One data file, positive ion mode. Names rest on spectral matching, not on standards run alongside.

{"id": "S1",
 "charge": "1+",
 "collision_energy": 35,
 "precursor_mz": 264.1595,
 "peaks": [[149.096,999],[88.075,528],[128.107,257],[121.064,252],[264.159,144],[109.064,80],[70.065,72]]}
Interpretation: Likely formula C15H21NO3 ([M+H]+, ion C15H22NO3+). Likely class: Organooxygen compounds. (p = 0.99). RT = 607 s.
Annotated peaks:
264.159 precursor
149.096 C10H13O+
128.107 C7H14NO+
121.064 C8H9O+
109.064 C7H9O+
88.075 C4H10NO+
70.065 C4H8N+
Possible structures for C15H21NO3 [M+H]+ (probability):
1-(4-methoxyphenyl)-2-methyl-2-morpholin-4-ylpropan-1-one, COc1ccc(C(=O)C(C)(C)N2CCOCC2)cc1 (0.49)
1-(3-methoxyphenyl)-2-methyl-2-morpholin-4-ylpropan-1-one, COc1cccc(C(=O)C(C)(C)N2CCOCC2)c1 (0.26)
none of these (0.25)

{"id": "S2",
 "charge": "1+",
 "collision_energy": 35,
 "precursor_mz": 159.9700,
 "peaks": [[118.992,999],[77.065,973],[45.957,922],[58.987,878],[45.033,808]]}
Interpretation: Unassigned. RT = 607 s

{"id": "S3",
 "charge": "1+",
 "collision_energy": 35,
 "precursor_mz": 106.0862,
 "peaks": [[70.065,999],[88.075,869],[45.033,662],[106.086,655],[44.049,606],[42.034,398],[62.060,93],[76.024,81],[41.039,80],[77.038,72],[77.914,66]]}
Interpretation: Diethanolamine, C4H11NO2, [M+H]+, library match (level 2). SMILES OCCNCCO. Belongs to Organonitrogen compounds. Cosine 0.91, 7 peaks. RT = 607 s.
Annotated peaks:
106.086 precursor
88.075 C4H10NO+
70.065 C4H8N+
62.060 C2H8NO+
45.033 C2H5O+
44.049 C2H6N+
42.034 C2H4N+
41.039 C3H5+

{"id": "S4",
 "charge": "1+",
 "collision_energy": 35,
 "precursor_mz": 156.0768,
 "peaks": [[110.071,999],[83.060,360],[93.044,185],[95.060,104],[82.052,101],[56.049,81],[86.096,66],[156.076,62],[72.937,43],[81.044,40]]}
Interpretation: [M+H]+ of histidine (C6H9N3O2); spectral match. NC(Cc1cnc[nH]1)C(=O)O. Class: Organic acids and derivatives > Carboxylic acids and derivatives. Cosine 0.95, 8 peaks. RT = 608 s.
Annotated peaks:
156.076 precursor
110.071 C5H8N3+ histidine immonium
95.060 C5H7N2+
93.044 C5H5N2+
83.060 C4H7N2+ (piece *Cc1cnc[nH]1)
81.044 C4H5N2+ (piece *Cc1cnc[nH]1)
56.049 C3H6N+

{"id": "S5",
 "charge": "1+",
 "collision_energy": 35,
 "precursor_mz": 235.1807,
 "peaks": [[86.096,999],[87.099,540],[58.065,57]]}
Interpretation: Likely formula C14H22N2O ([M+H]+, ion C14H23N2O+). Likely class: Benzene and substituted derivatives. (p = 0.99). RT = 610 s.
Annotated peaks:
86.096 C5H12N+
58.065 C3H8N+

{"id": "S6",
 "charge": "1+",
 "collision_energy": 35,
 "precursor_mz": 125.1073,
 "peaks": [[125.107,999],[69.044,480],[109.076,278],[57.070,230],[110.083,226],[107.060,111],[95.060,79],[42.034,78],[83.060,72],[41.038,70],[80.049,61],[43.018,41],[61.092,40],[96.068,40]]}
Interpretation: Ion formula C7H13N2+; adduct and structure open. Likely class: Azoles. (p = 1.00). RT = 611 s.
Annotated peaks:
125.107 precursor
109.076 C6H9N2+
95.060 C5H7N2+
83.060 C4H7N2+
80.049 C5H6N+
69.044 C3H5N2+
57.070 C4H9+
42.034 C2H4N+
41.038 C3H5+

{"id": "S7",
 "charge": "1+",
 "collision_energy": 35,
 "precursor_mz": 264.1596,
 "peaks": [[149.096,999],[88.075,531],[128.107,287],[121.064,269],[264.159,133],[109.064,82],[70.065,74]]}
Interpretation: Likely formula C15H21NO3 ([M+H]+, ion C15H22NO3+). Likely class: Organooxygen compounds. (p = 0.99). RT = 612 s.
Annotated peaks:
264.159 precursor
149.096 C10H13O+
128.107 C7H14NO+
121.064 C8H9O+
109.064 C7H9O+
88.075 C4H10NO+
70.065 C4H8N+
Possible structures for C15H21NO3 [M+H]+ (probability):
1-(4-methoxyphenyl)-2-methyl-2-morpholin-4-ylpropan-1-one, COc1ccc(C(=O)C(C)(C)N2CCOCC2)cc1 (0.49)
1-(3-methoxyphenyl)-2-methyl-2-morpholin-4-ylpropan-1-one, COc1cccc(C(=O)C(C)(C)N2CCOCC2)c1 (0.26)
none of these (0.25)

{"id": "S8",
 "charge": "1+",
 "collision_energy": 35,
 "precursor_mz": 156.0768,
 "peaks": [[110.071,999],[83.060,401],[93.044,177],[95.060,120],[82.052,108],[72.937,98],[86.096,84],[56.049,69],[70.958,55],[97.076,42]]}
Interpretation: C6H9N3O2, seen as [M+H]+. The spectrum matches histidine, NC(Cc1cnc[nH]1)C(=O)O (MSI level 2). Compound class: Organic acids and derivatives / Carboxylic acids and derivatives. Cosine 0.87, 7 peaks. RT = 612 s.
Annotated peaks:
110.071 C5H8N3+ histidine immonium
95.060 C5H7N2+
93.044 C5H5N2+
83.060 C4H7N2+ (piece *Cc1cnc[nH]1)
56.049 C3H6N+

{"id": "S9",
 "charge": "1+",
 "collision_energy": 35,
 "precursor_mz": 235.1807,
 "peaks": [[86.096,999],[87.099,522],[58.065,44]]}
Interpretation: Likely formula C14H22N2O ([M+H]+, ion C14H23N2O+). Likely class: Benzene and substituted derivatives. (p = 0.99). RT = 615 s.
Annotated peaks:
86.096 C5H12N+
58.065 C3H8N+

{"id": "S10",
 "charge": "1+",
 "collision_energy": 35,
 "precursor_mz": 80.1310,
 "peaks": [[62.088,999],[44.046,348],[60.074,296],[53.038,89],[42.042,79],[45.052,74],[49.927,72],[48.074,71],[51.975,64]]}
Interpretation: No annotation. RT = 615 s

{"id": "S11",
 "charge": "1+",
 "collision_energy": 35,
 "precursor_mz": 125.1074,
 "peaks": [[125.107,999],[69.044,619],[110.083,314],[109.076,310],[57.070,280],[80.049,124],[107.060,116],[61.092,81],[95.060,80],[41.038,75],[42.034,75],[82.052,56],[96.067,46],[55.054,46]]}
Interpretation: Ion formula C7H13N2+; adduct and structure open. Likely class: Azoles. (p = 1.00). RT = 616 s.
Annotated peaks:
125.107 precursor
109.076 C6H9N2+
95.060 C5H7N2+
80.049 C5H6N+
69.044 C3H5N2+
57.070 C4H9+
55.054 C4H7+
42.034 C2H4N+
41.038 C3H5+

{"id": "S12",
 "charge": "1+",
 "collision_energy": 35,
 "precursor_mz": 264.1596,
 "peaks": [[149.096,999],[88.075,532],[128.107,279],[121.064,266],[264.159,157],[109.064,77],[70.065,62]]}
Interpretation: Ion formula C15H22NO3+; adduct and structure open. Likely class: Organooxygen compounds. (p = 1.00). RT = 617 s.
Annotated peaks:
264.159 precursor
149.096 C10H13O+
128.107 C7H14NO+
121.064 C8H9O+
109.064 C7H9O+
88.075 C4H10NO+
70.065 C4H8N+

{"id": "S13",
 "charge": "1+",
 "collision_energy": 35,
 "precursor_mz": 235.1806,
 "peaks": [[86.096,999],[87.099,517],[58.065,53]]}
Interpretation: Likely formula C14H22N2O ([M+H]+, ion C14H23N2O+). Likely class: Benzene and substituted derivatives. (p = 0.99). RT = 621 s.
Annotated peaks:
86.096 C5H12N+
58.065 C3H8N+

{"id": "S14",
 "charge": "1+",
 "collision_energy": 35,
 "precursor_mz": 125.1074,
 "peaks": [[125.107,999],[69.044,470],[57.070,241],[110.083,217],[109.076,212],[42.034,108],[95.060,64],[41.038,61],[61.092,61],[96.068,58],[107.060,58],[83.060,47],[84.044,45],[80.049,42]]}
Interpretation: Ion formula C7H13N2+; adduct and structure open. Likely class: Azoles. (p = 1.00). RT = 621 s.
Annotated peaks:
125.107 precursor
109.076 C6H9N2+
95.060 C5H7N2+
83.060 C4H7N2+
80.049 C5H6N+
69.044 C3H5N2+
57.070 C4H9+
42.034 C2H4N+
41.038 C3H5+

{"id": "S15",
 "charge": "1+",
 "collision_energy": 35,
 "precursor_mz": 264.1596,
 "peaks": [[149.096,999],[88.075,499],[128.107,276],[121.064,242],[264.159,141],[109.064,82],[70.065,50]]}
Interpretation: Likely formula C15H21NO3 ([M+H]+, ion C15H22NO3+). Likely class: Organooxygen compounds. (p = 0.99). RT = 623 s.
Annotated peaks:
264.159 precursor
149.096 C10H13O+
128.107 C7H14NO+
121.064 C8H9O+
109.064 C7H9O+
88.075 C4H10NO+
70.065 C4H8N+
Possible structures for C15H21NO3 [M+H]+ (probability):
1-(4-methoxyphenyl)-2-methyl-2-morpholin-4-ylpropan-1-one, COc1ccc(C(=O)C(C)(C)N2CCOCC2)cc1 (0.49)
1-(3-methoxyphenyl)-2-methyl-2-morpholin-4-ylpropan-1-one, COc1cccc(C(=O)C(C)(C)N2CCOCC2)c1 (0.26)
none of these (0.25)

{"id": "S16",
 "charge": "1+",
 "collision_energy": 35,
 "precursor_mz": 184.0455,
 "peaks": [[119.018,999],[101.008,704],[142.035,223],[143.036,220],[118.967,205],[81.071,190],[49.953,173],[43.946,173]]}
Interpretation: Not annotated. RT = 626 s

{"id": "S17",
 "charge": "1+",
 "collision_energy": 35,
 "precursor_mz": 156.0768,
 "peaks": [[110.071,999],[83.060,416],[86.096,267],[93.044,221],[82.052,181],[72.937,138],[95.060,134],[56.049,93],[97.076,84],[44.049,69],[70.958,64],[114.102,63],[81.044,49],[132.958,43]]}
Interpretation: Tentative: histidine (C6H9N3O2, [M+H]+), NC(Cc1cnc[nH]1)C(=O)O, or a close isomer. Compound class: Carboxylic acids and derivatives. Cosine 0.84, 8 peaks. RT = 626 s.
Annotated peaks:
110.071 C5H8N3+
95.060 C5H7N2+
93.044 C5H5N2+
83.060 C4H7N2+
81.044 C4H5N2+
56.049 C3H6N+

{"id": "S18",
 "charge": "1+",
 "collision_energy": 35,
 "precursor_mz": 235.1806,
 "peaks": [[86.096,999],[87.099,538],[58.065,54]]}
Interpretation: Likely formula C14H22N2O ([M+H]+, ion C14H23N2O+). Likely class: Benzene and substituted derivatives. (p = 0.99). RT = 626 s.
Annotated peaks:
86.096 C5H12N+
58.065 C3H8N+

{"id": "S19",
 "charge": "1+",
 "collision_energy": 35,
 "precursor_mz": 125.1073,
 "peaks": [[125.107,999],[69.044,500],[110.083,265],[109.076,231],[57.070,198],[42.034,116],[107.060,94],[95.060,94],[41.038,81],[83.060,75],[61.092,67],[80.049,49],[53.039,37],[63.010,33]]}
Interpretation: Ion formula C7H13N2+; adduct and structure open. Likely class: Azoles. (p = 1.00). RT = 627 s.
Annotated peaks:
125.107 precursor
109.076 C6H9N2+
95.060 C5H7N2+
83.060 C4H7N2+
80.049 C5H6N+
69.044 C3H5N2+
57.070 C4H9+
53.039 C4H5+
42.034 C2H4N+
41.038 C3H5+

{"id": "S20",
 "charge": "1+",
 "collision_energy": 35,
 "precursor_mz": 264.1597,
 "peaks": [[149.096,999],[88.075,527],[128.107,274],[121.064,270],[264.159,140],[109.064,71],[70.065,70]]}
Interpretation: Likely formula C15H21NO3 ([M+H]+, ion C15H22NO3+). Likely class: Organooxygen compounds. (p = 0.99). RT = 628 s.
Annotated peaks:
264.159 precursor
149.096 C10H13O+
128.107 C7H14NO+
121.064 C8H9O+
109.064 C7H9O+
88.075 C4H10NO+
70.065 C4H8N+
Possible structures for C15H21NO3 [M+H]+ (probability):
1-(4-methoxyphenyl)-2-methyl-2-morpholin-4-ylpropan-1-one, COc1ccc(C(=O)C(C)(C)N2CCOCC2)cc1 (0.49)
1-(3-methoxyphenyl)-2-methyl-2-morpholin-4-ylpropan-1-one, COc1cccc(C(=O)C(C)(C)N2CCOCC2)c1 (0.26)
none of these (0.25)

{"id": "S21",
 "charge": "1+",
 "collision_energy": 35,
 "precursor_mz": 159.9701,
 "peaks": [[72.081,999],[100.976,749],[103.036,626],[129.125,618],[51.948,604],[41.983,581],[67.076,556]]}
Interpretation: Unknown. RT = 629 s

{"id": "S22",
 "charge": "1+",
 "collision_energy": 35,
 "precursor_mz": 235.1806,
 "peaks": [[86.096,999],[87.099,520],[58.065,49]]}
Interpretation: Likely formula C14H22N2O ([M+H]+, ion C14H23N2O+). Likely class: Benzene and substituted derivatives. (p = 0.99). RT = 631 s.
Annotated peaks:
86.096 C5H12N+
58.065 C3H8N+

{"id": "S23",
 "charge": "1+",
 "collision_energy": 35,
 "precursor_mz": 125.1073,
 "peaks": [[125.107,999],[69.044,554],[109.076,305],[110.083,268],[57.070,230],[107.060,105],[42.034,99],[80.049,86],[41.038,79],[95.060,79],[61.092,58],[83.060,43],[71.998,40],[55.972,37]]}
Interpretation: Ion formula C7H13N2+; adduct and structure open. Likely class: Azoles. (p = 1.00). RT = 632 s.
Annotated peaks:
125.107 precursor
109.076 C6H9N2+
95.060 C5H7N2+
83.060 C4H7N2+
80.049 C5H6N+
69.044 C3H5N2+
57.070 C4H9+
42.034 C2H4N+
41.038 C3H5+

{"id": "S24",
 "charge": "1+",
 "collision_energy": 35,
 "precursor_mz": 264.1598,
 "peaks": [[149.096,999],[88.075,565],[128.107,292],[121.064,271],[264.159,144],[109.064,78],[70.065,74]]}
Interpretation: Likely formula C15H21NO3 ([M+H]+, ion C15H22NO3+). Likely class: Organooxygen compounds. (p = 0.99). RT = 633 s.
Annotated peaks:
264.159 precursor
149.096 C10H13O+
128.107 C7H14NO+
121.064 C8H9O+
109.064 C7H9O+
88.075 C4H10NO+
70.065 C4H8N+
Possible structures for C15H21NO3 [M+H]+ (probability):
1-(4-methoxyphenyl)-2-methyl-2-morpholin-4-ylpropan-1-one, COc1ccc(C(=O)C(C)(C)N2CCOCC2)cc1 (0.49)
1-(3-methoxyphenyl)-2-methyl-2-morpholin-4-ylpropan-1-one, COc1cccc(C(=O)C(C)(C)N2CCOCC2)c1 (0.26)
none of these (0.25)

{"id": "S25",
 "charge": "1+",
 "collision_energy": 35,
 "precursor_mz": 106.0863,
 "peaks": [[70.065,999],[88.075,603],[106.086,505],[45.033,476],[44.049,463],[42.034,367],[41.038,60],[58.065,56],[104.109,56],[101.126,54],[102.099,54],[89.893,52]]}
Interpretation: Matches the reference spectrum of Diethanolamine. Formula C4H11NO2, ion [M+H]+, structure OCCNCCO. Class: Organonitrogen compounds. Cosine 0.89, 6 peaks. RT = 635 s.
Annotated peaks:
106.086 precursor
88.075 C4H10NO+
70.065 C4H8N+
45.033 C2H5O+
44.049 C2H6N+
42.034 C2H4N+
41.038 C3H5+

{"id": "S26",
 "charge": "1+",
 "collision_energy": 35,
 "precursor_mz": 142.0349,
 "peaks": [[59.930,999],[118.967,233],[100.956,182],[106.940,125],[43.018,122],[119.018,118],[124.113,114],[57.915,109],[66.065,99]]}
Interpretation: No confident match or formula. RT = 636 s

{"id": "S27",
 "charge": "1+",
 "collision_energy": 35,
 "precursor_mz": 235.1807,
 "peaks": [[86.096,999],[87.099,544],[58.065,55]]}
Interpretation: Likely formula C14H22N2O ([M+H]+, ion C14H23N2O+). Likely class: Benzene and substituted derivatives. (p = 0.99). RT = 637 s.
Annotated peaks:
86.096 C5H12N+
58.065 C3H8N+

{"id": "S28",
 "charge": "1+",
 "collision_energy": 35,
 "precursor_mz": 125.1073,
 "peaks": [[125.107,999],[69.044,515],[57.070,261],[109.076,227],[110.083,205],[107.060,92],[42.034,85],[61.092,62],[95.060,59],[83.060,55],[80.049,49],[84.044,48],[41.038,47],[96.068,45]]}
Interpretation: Ion formula C7H13N2+; adduct and structure open. Likely class: Azoles. (p = 1.00). RT = 637 s.
Annotated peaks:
125.107 precursor
109.076 C6H9N2+
95.060 C5H7N2+
83.060 C4H7N2+
80.049 C5H6N+
69.044 C3H5N2+
57.070 C4H9+
42.034 C2H4N+
41.038 C3H5+

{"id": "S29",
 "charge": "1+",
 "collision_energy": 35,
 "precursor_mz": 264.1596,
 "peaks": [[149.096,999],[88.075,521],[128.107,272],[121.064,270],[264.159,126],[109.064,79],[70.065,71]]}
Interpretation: Ion formula C15H22NO3+; adduct and structure open. Likely class: Organooxygen compounds. (p = 1.00). RT = 639 s.
Annotated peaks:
264.159 precursor
149.096 C10H13O+
128.107 C7H14NO+
121.064 C8H9O+
109.064 C7H9O+
88.075 C4H10NO+
70.065 C4H8N+

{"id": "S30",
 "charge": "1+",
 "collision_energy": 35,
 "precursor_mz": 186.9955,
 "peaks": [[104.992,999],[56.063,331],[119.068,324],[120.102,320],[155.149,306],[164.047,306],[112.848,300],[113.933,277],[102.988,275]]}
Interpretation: Unknown. RT = 641 s

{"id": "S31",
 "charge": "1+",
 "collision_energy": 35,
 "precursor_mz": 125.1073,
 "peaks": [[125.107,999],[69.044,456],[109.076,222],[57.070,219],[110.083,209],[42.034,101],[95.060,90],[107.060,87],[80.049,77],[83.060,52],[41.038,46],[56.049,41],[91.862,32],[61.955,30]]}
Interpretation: Ion formula C7H13N2+; adduct and structure open. Likely class: Azoles. (p = 1.00). RT = 642 s.
Annotated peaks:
125.107 precursor
109.076 C6H9N2+
95.060 C5H7N2+
83.060 C4H7N2+
80.049 C5H6N+
69.044 C3H5N2+
57.070 C4H9+
56.049 C3H6N+
42.034 C2H4N+
41.038 C3H5+

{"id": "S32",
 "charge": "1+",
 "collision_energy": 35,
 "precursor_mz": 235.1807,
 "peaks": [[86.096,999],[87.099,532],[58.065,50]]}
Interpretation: Likely formula C14H22N2O ([M+H]+, ion C14H23N2O+). Likely class: Benzene and substituted derivatives. (p = 0.99). RT = 642 s.
Annotated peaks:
86.096 C5H12N+
58.065 C3H8N+

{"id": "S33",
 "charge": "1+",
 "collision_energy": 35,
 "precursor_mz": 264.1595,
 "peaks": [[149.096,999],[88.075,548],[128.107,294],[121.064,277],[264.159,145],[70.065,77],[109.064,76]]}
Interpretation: Likely formula C15H21NO3 ([M+H]+, ion C15H22NO3+). Likely class: Organooxygen compounds. (p = 0.99). RT = 644 s.
Annotated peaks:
264.159 precursor
149.096 C10H13O+
128.107 C7H14NO+
121.064 C8H9O+
109.064 C7H9O+
88.075 C4H10NO+
70.065 C4H8N+
Possible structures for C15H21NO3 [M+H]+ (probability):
1-(4-methoxyphenyl)-2-methyl-2-morpholin-4-ylpropan-1-one, COc1ccc(C(=O)C(C)(C)N2CCOCC2)cc1 (0.49)
1-(3-methoxyphenyl)-2-methyl-2-morpholin-4-ylpropan-1-one, COc1cccc(C(=O)C(C)(C)N2CCOCC2)c1 (0.26)
none of these (0.25)

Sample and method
Organism: Homo sapiens
Acquired on: Thermo Orbitrap Fusion Lumos Tribrid
Sample: material: bone marrow serum; method: HILIC positive; treatment: CD19 CAR T cell therapy; clinical group: leukemia, long-term responder to CD19 CAR T therapy; time: day 28 after CAR T infusion; sample source: Bone marrow serum
Data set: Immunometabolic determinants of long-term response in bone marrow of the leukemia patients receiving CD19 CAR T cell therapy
